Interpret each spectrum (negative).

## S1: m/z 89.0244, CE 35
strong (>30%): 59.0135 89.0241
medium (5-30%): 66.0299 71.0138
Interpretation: Likely formula C3H6O3 ([M-H]-, ion C3H5O3-). RT = 0.4 min.
Peak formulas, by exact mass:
  89.0241 C3H5O3- precursor
  71.0138 C3H3O2-
  59.0135 C2H3O2-
Ranked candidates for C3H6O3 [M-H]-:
  Dihydroxyacetone, O=C(CO)CO 36%
  3-hydroxypropionic acid, O=C(O)CCO 11%
  Methoxyacetic acid, COCC(=O)O 8%
  other 45%

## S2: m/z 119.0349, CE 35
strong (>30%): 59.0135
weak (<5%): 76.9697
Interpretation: The ion is C4H7O4-. RT = 0.1 min.
Peak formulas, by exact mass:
  59.0135 C2H3O2-

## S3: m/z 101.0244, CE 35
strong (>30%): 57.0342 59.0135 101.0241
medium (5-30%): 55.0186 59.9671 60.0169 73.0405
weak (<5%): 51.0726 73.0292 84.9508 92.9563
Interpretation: The ion is C4H5O3-. RT = 0.3 min.
Peak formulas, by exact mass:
  101.0241 C4H5O3- precursor
  73.0292 C3H5O2-
  59.0135 C2H3O2-
  57.0342 C3H5O-
  55.0186 C3H3O-

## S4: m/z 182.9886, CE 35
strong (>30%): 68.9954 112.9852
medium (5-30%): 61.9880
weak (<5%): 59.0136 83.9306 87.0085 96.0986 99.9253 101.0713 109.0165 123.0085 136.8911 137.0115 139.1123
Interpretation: The ion is C3HF6O2-. Class: Organooxygen compounds. RT = 0.3 min.
Peak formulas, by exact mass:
  112.9852 C2F3O2-
  68.9954 CF3-

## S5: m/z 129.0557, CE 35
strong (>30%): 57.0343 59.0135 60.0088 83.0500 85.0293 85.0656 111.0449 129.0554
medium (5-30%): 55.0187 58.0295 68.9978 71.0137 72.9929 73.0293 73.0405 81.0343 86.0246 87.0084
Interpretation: The ion is C6H9O3-. RT = 0.2 min.
Peak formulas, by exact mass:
  129.0554 C6H9O3- precursor
  111.0449 C6H7O2-
  87.0084 C3H3O3-
  85.0656 C5H9O-
  85.0293 C4H5O2-
  83.0500 C5H7O-
  81.0343 C5H5O-
  73.0293 C3H5O2-
  72.9929 C2HO3-
  71.0137 C3H3O2-
  68.9978 C3HO2-
  59.0135 C2H3O2-
  57.0343 C3H5O-
  55.0187 C3H3O-

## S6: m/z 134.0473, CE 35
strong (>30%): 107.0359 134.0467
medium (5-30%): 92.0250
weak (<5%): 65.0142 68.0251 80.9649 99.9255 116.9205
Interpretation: Best structure, with high confidence: Adenine, Nc1nc[nH]c2ncnc1-2 (C5H5N5, [M-H]-). RT = 0.2 min.
Peak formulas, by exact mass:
  134.0467 C5H4N5- precursor
  107.0359 C4H3N4-
  92.0250 C4H2N3-
  65.0142 C3HN2-
Ranked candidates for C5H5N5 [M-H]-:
  Adenine, Nc1nc[nH]c2ncnc1-2 95%
  other 5%

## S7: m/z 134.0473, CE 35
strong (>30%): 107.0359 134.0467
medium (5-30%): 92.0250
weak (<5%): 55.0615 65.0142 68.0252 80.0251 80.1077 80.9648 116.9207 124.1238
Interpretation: [M-H]- of Adenine (C5H5N5); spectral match. Nc1ncnc2[nH]cnc12. RT = 0.4 min.
Peak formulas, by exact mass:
  134.0467 C5H4N5- precursor
  107.0359 C4H3N4-
  92.0250 C4H2N3-
  80.0251 C3H2N3-
  65.0142 C3HN2-

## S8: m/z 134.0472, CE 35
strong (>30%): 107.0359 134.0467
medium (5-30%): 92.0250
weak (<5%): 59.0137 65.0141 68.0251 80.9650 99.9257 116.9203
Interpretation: Best structure, with high confidence: Adenine, Nc1nc[nH]c2ncnc1-2 (C5H5N5, [M-H]-). RT = 0.2 min.
Peak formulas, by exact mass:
  134.0467 C5H4N5- precursor
  107.0359 C4H3N4-
  92.0250 C4H2N3-
  65.0141 C3HN2-
Ranked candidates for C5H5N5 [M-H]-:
  Adenine, Nc1nc[nH]c2ncnc1-2 95%
  other 5%

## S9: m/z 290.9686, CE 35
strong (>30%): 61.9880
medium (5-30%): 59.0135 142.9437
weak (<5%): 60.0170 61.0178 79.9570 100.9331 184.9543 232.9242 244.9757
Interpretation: Unknown. RT = 0.3 min

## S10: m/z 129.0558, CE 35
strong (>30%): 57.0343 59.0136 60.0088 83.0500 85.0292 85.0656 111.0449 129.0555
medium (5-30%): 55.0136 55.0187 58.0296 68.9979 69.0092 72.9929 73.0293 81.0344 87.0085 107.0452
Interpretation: The ion is C6H9O3-. RT = 0.4 min.
Peak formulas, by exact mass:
  129.0555 C6H9O3- precursor
  111.0449 C6H7O2-
  87.0085 C3H3O3-
  85.0656 C5H9O-
  85.0292 C4H5O2-
  83.0500 C5H7O-
  81.0344 C5H5O-
  73.0293 C3H5O2-
  72.9929 C2HO3-
  68.9979 C3HO2-
  59.0136 C2H3O2-
  57.0343 C3H5O-
  55.0187 C3H3O-

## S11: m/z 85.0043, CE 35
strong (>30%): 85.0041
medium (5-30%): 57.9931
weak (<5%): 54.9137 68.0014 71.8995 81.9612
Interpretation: Likely formula C2H2N2O2 ([M-H]-, ion C2HN2O2-). RT = 0.3 min.
Peak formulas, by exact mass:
  85.0041 C2HN2O2- precursor
  68.0014 C2N2O-•
  57.9931 CNO2-
Ranked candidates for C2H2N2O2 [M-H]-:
  1-cyano-N-hydroxyformamide, N#CC(=O)NO 14%
  other 86%

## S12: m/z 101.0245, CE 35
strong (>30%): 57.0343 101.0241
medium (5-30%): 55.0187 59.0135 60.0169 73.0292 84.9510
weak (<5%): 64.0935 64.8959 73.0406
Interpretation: The ion is C4H5O3-. RT = 0.2 min.
Peak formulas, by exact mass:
  101.0241 C4H5O3- precursor
  73.0292 C3H5O2-
  59.0135 C2H3O2-
  57.0343 C3H5O-
  55.0187 C3H3O-

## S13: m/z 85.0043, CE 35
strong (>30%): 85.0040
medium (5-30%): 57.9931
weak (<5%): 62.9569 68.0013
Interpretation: Likely formula C2H2N2O2 ([M-H]-, ion C2HN2O2-). RT = 0.4 min.
Peak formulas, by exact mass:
  85.0040 C2HN2O2- precursor
  68.0013 C2N2O-•
  57.9931 CNO2-
Ranked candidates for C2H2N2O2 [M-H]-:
  1-cyano-N-hydroxyformamide, N#CC(=O)NO 30%
  Furoxan, [O-][n+]1ccno1 8%
  other 62%

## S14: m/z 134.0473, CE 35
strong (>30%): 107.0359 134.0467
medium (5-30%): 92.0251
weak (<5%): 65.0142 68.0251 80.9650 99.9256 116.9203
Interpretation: Best structure, with high confidence: Adenine, Nc1nc[nH]c2ncnc1-2 (C5H5N5, [M-H]-). RT = 0.3 min.
Peak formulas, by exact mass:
  134.0467 C5H4N5- precursor
  107.0359 C4H3N4-
  92.0251 C4H2N3-
  65.0142 C3HN2-
Ranked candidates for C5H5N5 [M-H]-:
  Adenine, Nc1nc[nH]c2ncnc1-2 95%
  other 5%

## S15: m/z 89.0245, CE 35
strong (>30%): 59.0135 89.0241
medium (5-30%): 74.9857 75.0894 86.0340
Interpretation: Likely formula C3H6O3 ([M-H]-, ion C3H5O3-). RT = 0.2 min.
Peak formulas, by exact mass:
  89.0241 C3H5O3- precursor
  59.0135 C2H3O2-
Ranked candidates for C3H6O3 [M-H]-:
  3-hydroxypropionic acid, O=C(O)CCO 36%
  Methoxyacetic acid, COCC(=O)O 16%
  2-methyloxirane-2,3-diol, CC1(O)OC1O 7%
  other 41%

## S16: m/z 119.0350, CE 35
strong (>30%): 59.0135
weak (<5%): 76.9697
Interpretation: The ion is C4H7O4-. RT = 0.2 min.
Peak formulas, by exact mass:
  59.0135 C2H3O2-

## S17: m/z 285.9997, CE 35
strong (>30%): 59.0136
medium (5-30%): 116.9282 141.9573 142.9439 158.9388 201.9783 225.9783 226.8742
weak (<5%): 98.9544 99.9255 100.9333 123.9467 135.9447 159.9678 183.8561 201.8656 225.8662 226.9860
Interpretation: Unassigned. RT = 0.2 min

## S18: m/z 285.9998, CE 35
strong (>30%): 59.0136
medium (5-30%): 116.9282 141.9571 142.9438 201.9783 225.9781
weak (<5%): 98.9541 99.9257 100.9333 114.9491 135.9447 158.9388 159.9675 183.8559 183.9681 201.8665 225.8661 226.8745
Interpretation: No annotation. RT = 0.3 min

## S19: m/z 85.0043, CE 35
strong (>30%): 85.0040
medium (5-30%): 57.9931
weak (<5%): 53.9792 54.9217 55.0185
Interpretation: Likely formula C2H2N2O2 ([M-H]-, ion C2HN2O2-). RT = 0.1 min.
Peak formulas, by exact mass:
  85.0040 C2HN2O2- precursor
  57.9931 CNO2-
Ranked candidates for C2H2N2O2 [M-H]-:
  1-cyano-N-hydroxyformamide, N#CC(=O)NO 14%
  other 86%

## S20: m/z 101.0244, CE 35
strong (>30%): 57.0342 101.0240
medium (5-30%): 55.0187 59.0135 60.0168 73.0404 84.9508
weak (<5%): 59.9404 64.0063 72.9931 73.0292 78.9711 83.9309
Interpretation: The ion is C4H5O3-. RT = 0.2 min.
Peak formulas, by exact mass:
  101.0240 C4H5O3- precursor
  73.0292 C3H5O2-
  59.0135 C2H3O2-
  57.0342 C3H5O-
  55.0187 C3H3O-

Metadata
Source: Homo sapiens
MS platform: Thermo Orbitrap Fusion Lumos Tribrid
Study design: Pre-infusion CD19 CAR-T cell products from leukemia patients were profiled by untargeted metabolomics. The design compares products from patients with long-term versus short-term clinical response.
Sample metadata: method: HILIC negative mode; material: pre-infusion CD19 CAR-T cells; clinical group: leukemia; sample source: CAR-T cells; outcome: Short term responders
Title: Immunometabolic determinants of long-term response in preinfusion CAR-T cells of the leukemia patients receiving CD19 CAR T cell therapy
